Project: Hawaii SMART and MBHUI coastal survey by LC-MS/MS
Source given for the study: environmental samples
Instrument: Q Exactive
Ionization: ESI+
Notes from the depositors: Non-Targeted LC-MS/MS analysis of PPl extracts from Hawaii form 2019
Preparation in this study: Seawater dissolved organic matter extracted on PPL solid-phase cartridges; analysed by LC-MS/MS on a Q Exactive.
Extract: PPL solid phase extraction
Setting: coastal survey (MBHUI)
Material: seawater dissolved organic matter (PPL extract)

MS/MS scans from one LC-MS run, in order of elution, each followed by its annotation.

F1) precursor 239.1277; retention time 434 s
79.0549 13
81.0706 16
85.0655 20
91.0548 22
93.0704 18
95.0496 161 C6H7O+
95.0860 18
105.0339 1000 C7H5O+
105.0699 16
107.0862 14
109.1015 17
113.0600 129 C6H9O2+
119.0858 30
121.1014 57 C9H13+
123.0805 19
133.1013 15
143.0858 12
145.1011 25
147.1166 11
159.1169 15
161.0964 11
161.1325 23
163.0753 768 C10H11O2+ (loss of C3H8O2)
163.1112 14
179.1067 12
185.1326 19
203.1434 21
221.1535 24
Annotation: Likely formula C13H18O4 ([M+H]+, ion C13H19O4+). Class: Benzene and substituted derivatives.

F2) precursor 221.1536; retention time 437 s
81.0341 52 C5H5O+
81.0706 44 C6H9+
90.9772 35
91.0548 44 C7H7+
93.0704 60 C7H9+
95.0497 1000 C6H7O+
95.0860 43 C7H11+
105.0338 33
105.0702 93 C8H9+
107.0858 69 C8H11+
109.1015 46 C8H13+
119.0859 158 C9H11+
121.1016 195 C9H13+
123.0806 50 C8H11O+ (loss of C6H10O)
133.1013 91 C10H13+ (loss of C4H8O2)
143.0857 49 C11H11+ (loss of C3H10O2)
145.1011 77 C11H13+ (loss of C3H8O2)
147.0808 53 C10H11O+ (loss of C4H10O)
147.1167 51 C11H15+ (loss of C3H6O2)
159.1168 62 C12H15+ (loss of C2H6O2)
161.0959 89 C11H13O+ (loss of C3H8O)
161.1326 124 C12H17+ (loss of C2H4O2)
163.1118 78 C11H15O+ (loss of C3H6O)
175.1119 61 C12H15O+ (loss of C2H6O)
175.1481 65 C13H19+ (loss of CH2O2)
185.1331 81 C14H17+ (loss of 2 H2O)
203.1433 149 C14H19O+ (loss of H2O)
221.1529 183 C14H21O2+ precursor
Annotation: Ion formula C14H21O2+; adduct and structure open.

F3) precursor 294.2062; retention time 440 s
79.0549 136 C6H7+
81.0705 856 C6H9+
91.0549 13
95.0495 13
95.0861 19
98.0610 12
99.0807 29
107.0859 18
109.0652 351 C7H9O+
109.1016 137 C8H13+
112.0761 74 C6H10NO+
126.0918 51 C7H12NO+
126.1278 31
137.0962 63 C9H13O+
152.1072 13
154.1226 141 C9H16NO+
161.1325 14
168.1378 53 C10H18NO+
169.1227 47 C10H17O2+
186.1490 212 C10H20NO2+
187.1322 13
231.1381 23
258.1890 11
259.1330 21
276.1682 18
276.1978 29
277.1435 34
294.2067 1000 C17H28NO3+ precursor
Annotation: Ion formula C17H28NO3+; adduct and structure open.

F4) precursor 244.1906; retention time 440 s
79.0548 19
81.0705 95 C6H9+
83.0861 74 C6H11+
84.0813 26
93.0704 40
95.0860 84 C7H11+
97.0653 28
97.1017 60 C7H13+
107.0859 70 C8H11+
109.1015 22
110.0969 18
111.0808 29
114.0916 22
121.1014 55 C9H13+
124.1123 31
131.0858 19
135.1170 23
138.1278 18
144.1021 20
163.1481 176 C12H19+ (loss of CH7NO3)
173.1326 50 C13H17+ (loss of H9NO3)
180.1747 337 C12H22N+ (loss of CH2O2 + H2O)
181.1588 64 C12H21O+ (loss of CH5NO2)
190.1591 23
198.1854 58 C12H24NO+ (loss of CH2O2)
208.1696 111 C13H22NO+ (loss of 2 H2O)
226.1802 1000 C13H24NO2+ (loss of H2O)
227.1642 18
Annotation: Likely formula C13H25NO3 ([M+H]+, ion C13H26NO3+).
Ranked candidates for C13H25NO3 [M+H]+: 13-amino-13-oxotridecanoic acid, NC(=O)CCCCCCCCCCCC(=O)O (in silico), p=0.21; other, p=0.79

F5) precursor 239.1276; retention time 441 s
79.0549 13
91.0548 19
93.0703 10
95.0496 108 C6H7O+
95.0861 11
105.0339 1000 C7H5O+
105.0698 11
113.0601 70 C6H9O2+
117.0913 20
119.0858 17
121.1014 27
123.0444 20
145.1014 15
161.1328 10
163.0754 804 C10H11O2+ (loss of C3H8O2)
185.1325 13
203.1434 11
221.1536 25
Annotation: Likely formula C13H18O4 ([M+H]+, ion C13H19O4+).

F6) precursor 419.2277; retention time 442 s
83.0497 72 C5H7O+
83.0863 17
84.0814 61
95.0495 23
101.0602 358 C5H9O2+
107.0858 36
111.0445 537 C6H7O2+
111.0809 23
114.0921 27
119.0855 17
125.0962 25
129.0548 824 C6H9O3+
143.1176 72
147.0653 648 C6H11O4+
163.1119 29
165.0913 25
173.1331 19
183.1016 222 C10H15O3+
189.1125 18
199.1116 15
201.1122 1000 C10H17O4+
213.1115 17
227.1282 24
234.1131 29
311.1482 16
329.1602 32 C16H25O7+ (loss of C4H10O2)
337.2173 20
401.2212 44
Annotation: [M+H]+ of C20H34O9. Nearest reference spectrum (AA-BD)2 linear, O=C(O)CCCCC(=O)OCCCCOC(=O)CCCCC(=O)OCCCCO; the fit is partial, so an isomer is as likely.

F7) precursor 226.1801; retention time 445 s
79.0549 74 C6H7+
81.0705 323 C6H9+
83.0861 260 C6H11+
93.0704 132 C7H9+
95.0861 273 C7H11+
97.0653 72 C6H9O+
97.1017 190 C7H13+
100.0761 58 C5H10NO+
105.0340 121 C7H5O+
106.0373 159
107.0860 215 C8H11+
109.1016 66 C8H13+
111.0809 79 C7H11O+
114.0917 61 C6H12NO+
121.1014 211 C9H13+
124.1124 89 C8H14N+
131.0857 62 C10H11+ (loss of C3H13NO2)
135.1170 62 C10H15+ (loss of C3H9NO2)
138.1279 63 C9H16N+ (loss of C4H8O2)
149.0598 146
150.0632 448
163.1482 377 C12H19+ (loss of CH5NO2)
173.1324 111 C13H17+ (loss of 2 H2O + NH3)
180.1747 823 C12H22N+ (loss of CH2O2)
181.1586 122 C12H21O+ (loss of CH3NO)
198.1857 103 C12H24NO+ (loss of CO)
208.1697 195 C13H22NO+ (loss of H2O)
226.1801 1000 C13H24NO2+ precursor
Annotation: Ion formula C13H24NO2+; adduct and structure open.

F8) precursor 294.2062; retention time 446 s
79.0549 167 C6H7+
81.0705 959 C6H9+
83.0862 11
84.0813 15
93.0705 17
95.0496 18
95.0862 20
98.0605 16
99.0809 48 C6H11O+
101.0600 11
109.0652 380 C7H9O+
109.1016 169 C8H13+
112.0762 76 C6H10NO+
126.0917 89 C7H12NO+
126.1279 27
137.0964 85 C9H13O+
154.1228 211 C9H16NO+
168.1385 61 C10H18NO+
169.1223 77 C10H17O2+
173.1175 10
186.1489 292 C10H20NO2+
220.1338 15
231.1390 13
234.1851 30
259.1347 16
276.1985 15
277.1445 23
294.2066 1000 C17H28NO3+ precursor
Annotation: Ion formula C17H28NO3+; adduct and structure open.

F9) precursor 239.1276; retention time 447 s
79.0549 12
91.0547 15
95.0497 101 C6H7O+
95.0860 11
105.0339 1000 C7H5O+
113.0601 69 C6H9O2+
117.0913 26
119.0857 15
121.1014 24
123.0443 20
145.1013 14
161.1326 13
163.0754 810 C10H11O2+ (loss of C3H8O2)
185.1326 14
221.1536 20
Annotation: Likely formula C13H18O4 ([M+H]+, ion C13H19O4+).

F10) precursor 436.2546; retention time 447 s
83.0498 50 C5H7O+
83.0863 15
84.0814 104
101.0602 235 C5H9O2+
109.1020 13
111.0445 406 C6H7O2+
111.0810 15
121.1016 13
125.0969 13
129.0549 575 C6H9O3+
130.0865 213
131.0860 17
144.0657 20
147.0653 443 C6H11O4+
175.0963 12
183.1019 140 C10H15O3+
189.1127 14
194.1159 13
201.1123 1000 C10H17O4+
213.1124 20
227.1279 22
231.1225 20
245.1387 13
255.1600 18
311.1481 18
329.1600 97
347.1730 13
401.2201 69
Annotation: Ion formula C20H38NO9+; adduct and structure open.

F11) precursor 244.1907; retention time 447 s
79.0551 21
81.0705 103 C6H9+
83.0862 71 C6H11+
84.0812 19
93.0705 41 C7H9+
95.0861 80 C7H11+
97.0652 18
97.1017 54 C7H13+
100.0761 18
107.0860 72 C8H11+
109.1013 24
110.0970 22
111.0807 26
121.1015 54 C9H13+
124.1121 26
131.0855 18
138.1278 20
144.1019 20
163.1482 163 C12H19+ (loss of CH7NO3)
173.1326 47 C13H17+ (loss of H9NO3)
180.1748 322 C12H22N+ (loss of CH2O2 + H2O)
181.1587 57 C12H21O+ (loss of CH5NO2)
198.1855 50 C12H24NO+ (loss of CH2O2)
208.1697 120 C13H22NO+ (loss of 2 H2O)
209.1540 20
226.1802 1000 C13H24NO2+ (loss of H2O)
226.2169 33
227.1653 22
Annotation: Likely formula C13H25NO3 ([M+H]+, ion C13H26NO3+).
Ranked candidates for C13H25NO3 [M+H]+: 13-amino-13-oxotridecanoic acid, NC(=O)CCCCCCCCCCCC(=O)O (in silico), p=0.21; other, p=0.79

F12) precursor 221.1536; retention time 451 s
81.0340 66 C5H5O+
81.0705 73 C6H9+
90.9772 52
91.0549 47 C7H7+
93.0703 80 C7H9+
95.0497 1000 C6H7O+
95.0859 94 C7H11+
105.0338 54 C7H5O+
105.0702 113 C8H9+
107.0860 93 C8H11+
109.0651 49 C7H9O+
119.0857 166 C9H11+
121.1015 208 C9H13+
133.1010 102 C10H13+ (loss of C4H8O2)
143.0860 56 C11H11+ (loss of C3H10O2)
145.1017 86 C11H13+ (loss of C3H8O2)
147.0807 77 C10H11O+ (loss of C4H10O)
147.1165 63 C11H15+ (loss of C3H6O2)
157.1011 60 C12H13+ (loss of C2H8O2)
159.1166 66 C12H15+ (loss of C2H6O2)
161.0959 85 C11H13O+ (loss of C3H8O)
161.1325 198 C12H17+ (loss of C2H4O2)
163.1119 117 C11H15O+ (loss of C3H6O)
175.1124 71 C12H15O+ (loss of C2H6O)
175.1478 75 C13H19+ (loss of CH2O2)
185.1329 128 C14H17+ (loss of 2 H2O)
203.1429 165 C14H19O+ (loss of H2O)
221.1533 219 C14H21O2+ precursor
Annotation: Ion formula C14H21O2+; adduct and structure open.

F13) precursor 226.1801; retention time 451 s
79.0548 93 C6H7+
81.0705 359 C6H9+
83.0862 275 C6H11+
93.0703 147 C7H9+
95.0860 322 C7H11+
97.0654 97 C6H9O+
97.1017 179 C7H13+
105.0339 129 C7H5O+
106.0373 171
107.0859 239 C8H11+
109.1013 84 C8H13+
110.0969 62 C7H12N+
111.0808 70 C7H11O+
114.0921 66 C6H12NO+
121.1014 235 C9H13+
124.1124 103 C8H14N+
131.0855 67 C10H11+ (loss of C3H13NO2)
135.1167 62 C10H15+ (loss of C3H9NO2)
138.1277 67 C9H16N+ (loss of C4H8O2)
149.0597 185
150.0632 551
163.1482 369 C12H19+ (loss of CH5NO2)
173.1324 139 C13H17+ (loss of 2 H2O + NH3)
180.1747 844 C12H22N+ (loss of CH2O2)
181.1588 124 C12H21O+ (loss of CH3NO)
198.1854 99 C12H24NO+ (loss of CO)
208.1696 221 C13H22NO+ (loss of H2O)
226.1800 1000 C13H24NO2+ precursor
Annotation: Ion formula C13H24NO2+; adduct and structure open.

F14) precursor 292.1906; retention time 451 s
79.0549 172 C6H7+
81.0705 869 C6H9+
83.0862 26
91.0546 30
93.0703 31
103.0759 45 C5H11O2+
105.0701 30
107.0859 348 C8H11+
109.0651 355 C7H9O+
109.1015 122 C8H13+
110.0603 33
111.0808 20
119.0858 26
124.1121 37
125.0599 36
125.0961 21
126.0914 30
135.0805 85 C9H11O+
137.0963 20
152.1072 77 C9H14NO+
153.0910 120 C9H13O2+
155.1064 20
166.1223 26
167.1068 22
184.1334 217 C10H18NO2+
193.1222 21
199.1329 1000 C11H19O3+ (loss of C6H7N)
292.1908 949 C17H26NO3+ precursor
Annotation: Ion formula C17H26NO3+; adduct and structure open.

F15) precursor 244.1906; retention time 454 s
79.0541 25
81.0706 84 C6H9+
83.0861 72 C6H11+
93.0703 46 C7H9+
95.0859 80 C7H11+
97.0651 30
97.1016 64 C7H13+
100.0759 29
107.0859 76 C8H11+
109.1008 21
110.0961 20
111.0811 31
114.0917 26
121.1014 73 C9H13+
123.1163 18
124.1119 31
131.0852 22
135.1163 24
163.1481 168 C12H19+ (loss of CH7NO3)
173.1322 60 C13H17+ (loss of H9NO3)
180.1747 347 C12H22N+ (loss of CH2O2 + H2O)
181.1586 65 C12H21O+ (loss of CH5NO2)
190.1586 18
198.1856 57 C12H24NO+ (loss of CH2O2)
208.1695 101 C13H22NO+ (loss of 2 H2O)
226.1801 1000 C13H24NO2+ (loss of H2O)
226.2165 27
227.1637 21
Annotation: Likely formula C13H25NO3 ([M+H]+, ion C13H26NO3+).
Ranked candidates for C13H25NO3 [M+H]+: 13-amino-13-oxotridecanoic acid, NC(=O)CCCCCCCCCCCC(=O)O (in silico), p=0.21; other, p=0.79

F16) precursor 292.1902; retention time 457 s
79.0549 64 C6H7+
81.0705 387 C6H9+
93.0700 13
95.0855 17
103.0756 39
107.0859 165 C8H11+
109.0651 164 C7H9O+
109.1015 139 C8H13+
110.0598 17
119.0852 18
124.1117 17
126.0910 14
135.0808 30
137.0957 15
144.0802 16
152.1073 34
153.0911 62 C9H13O2+
155.1061 12
167.1062 13
173.1172 27
184.1333 102 C10H18NO2+
199.1329 1000 C11H19O3+ (loss of C6H7N)
236.0362 29
248.0732 99
264.0684 50
266.0838 21
280.0624 24
292.1911 424 C17H26NO3+ precursor
Annotation: Ion formula C17H26NO3+; adduct and structure open.

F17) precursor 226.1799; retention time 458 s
79.0548 99 C6H7+
81.0705 407 C6H9+
83.0861 270 C6H11+
93.0704 177 C7H9+
95.0860 342 C7H11+
97.0652 99 C6H9O+
97.1017 202 C7H13+
100.0761 72 C5H10NO+
105.0340 73
106.0371 101
107.0859 272 C8H11+
110.0969 64 C7H12N+
111.0808 86 C7H11O+
114.0915 67 C6H12NO+
121.1014 225 C9H13+
124.1123 94 C8H14N+
131.0856 64 C10H11+ (loss of C3H13NO2)
135.1172 60 C10H15+ (loss of C3H9NO2)
149.0597 126
150.0631 319
162.1362 80
163.1481 410 C12H19+ (loss of CH5NO2)
173.1327 147 C13H17+ (loss of 2 H2O + NH3)
180.1747 889 C12H22N+ (loss of CH2O2)
181.1585 135 C12H21O+ (loss of CH3NO)
198.1855 128
208.1694 197 C13H22NO+ (loss of H2O)
226.1799 1000 C13H24NO2+ precursor
Annotation: Level 3: related to the [M+H-H2O]+ ion of Brassylic acid, O=C(O)CCCCCCCCCCCC(=O)O, with +HN -O (-0.9840 Da). Ion formula C13H24NO2+. The scaffold is a hypothesis. May be an in-source fragment of F15.

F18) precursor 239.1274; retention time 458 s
79.0549 26
81.0704 57 C6H9+
84.9604 27
89.0603 28
91.0548 43 C7H7+
93.0705 41 C7H9+
95.0497 163 C6H7O+
95.0860 52 C7H11+
105.0339 1000 C7H5O+
105.0702 36
107.0859 34
109.1017 42 C8H13+
113.0600 128 C6H9O2+
119.0859 58 C9H11+
121.1015 74 C9H13+
123.0808 28
133.1015 40 C10H13+
135.1172 44 C10H15+
145.1013 34
161.1326 33
163.0754 827 C10H11O2+ (loss of C3H8O2)
175.1482 49
179.1065 26
185.1330 30
198.1469 27
203.1431 33
211.1693 69
221.1535 52
Annotation: Likely formula C13H18O4 ([M+H]+, ion C13H19O4+). Class: Benzene and substituted derivatives.

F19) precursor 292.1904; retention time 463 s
79.0549 70 C6H7+
81.0705 397 C6H9+
91.0549 15
93.0704 12
95.0860 75 C7H11+
103.0758 35
107.0860 205 C8H11+
109.0652 163 C7H9O+
109.1016 121 C8H13+
119.0858 15
124.1123 23
125.0600 14
125.0963 16
126.0915 26
135.0806 39
137.0963 13
152.1072 36
153.0912 61 C9H13O2+
155.1067 23
167.1068 14
173.1172 24
184.1334 105 C10H18NO2+
185.1172 12
199.1330 1000 C11H19O3+ (loss of C6H7N)
232.1697 15
248.0731 42
264.0679 21
292.1909 487 C17H26NO3+ precursor
Annotation: Ion formula C17H26NO3+; adduct and structure open.

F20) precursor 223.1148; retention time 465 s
81.0706 23
91.0550 14
93.0703 18
95.0862 14
105.0705 28
107.0860 42 C8H11+
109.1016 16
119.0860 16
121.1015 21
125.0239 14
147.1169 13
148.0343 48
149.0233 21
149.0965 16
151.0577 169 C9H11S+ (loss of C4H8O)
157.1013 103 C12H13+ (loss of CH6OS)
161.0420 22
162.0499 81
163.0576 1000 C10H11S+ (loss of C3H8O)
171.1166 27
172.1247 456 C13H16+•
175.0583 18
176.0655 141 C11H12S+•
177.0733 667 C11H13S+ (loss of C2H6O)
190.0810 27
205.1047 173 C13H17S+ (loss of H2O)
205.1587 13
223.1151 604 C13H19OS+ precursor
Annotation: Ion formula C13H19OS+; adduct and structure open.

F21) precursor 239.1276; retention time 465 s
81.0706 29
85.0652 20
89.0604 30
91.0549 31
93.0705 34
95.0498 101 C6H7O+
95.0861 39
105.0339 1000 C7H5O+
105.0703 26
107.0860 27
109.0650 22
109.1015 24
113.0601 69 C6H9O2+
117.0914 29
119.0858 38
121.1013 47 C9H13+
123.0442 26
130.1592 28
133.1013 25
135.1167 23
157.1700 199
161.1329 27
163.0754 802 C10H11O2+ (loss of C3H8O2)
175.1474 30
179.1068 54 C11H15O2+ (loss of C2H4O2)
193.1585 19
211.1691 25
221.1534 38
Annotation: Likely formula C13H18O4 ([M+H]+, ion C13H19O4+).

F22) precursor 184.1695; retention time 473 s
86.0970 15 C5H12N+ (loss of C6H10O)
90.9483 8
100.1126 16 C6H14N+ (loss of C5H8O)
110.0969 58 C7H12N+ (loss of C4H10O)
112.1124 201 C7H14N+ (loss of C4H8O)
113.9640 38
114.9669 25
124.0759 6
124.1122 19 C8H14N+ (loss of C3H8O)
128.1072 102 C7H14NO+ (loss of C4H8)
131.9748 12
132.9762 13
141.9587 5
142.1226 7
142.9609 8
160.9709 8
166.1589 33 C11H20N+ (loss of H2O)
184.1697 1000 C11H22NO+ precursor
Annotation: Ion formula C11H22NO+; adduct and structure open.
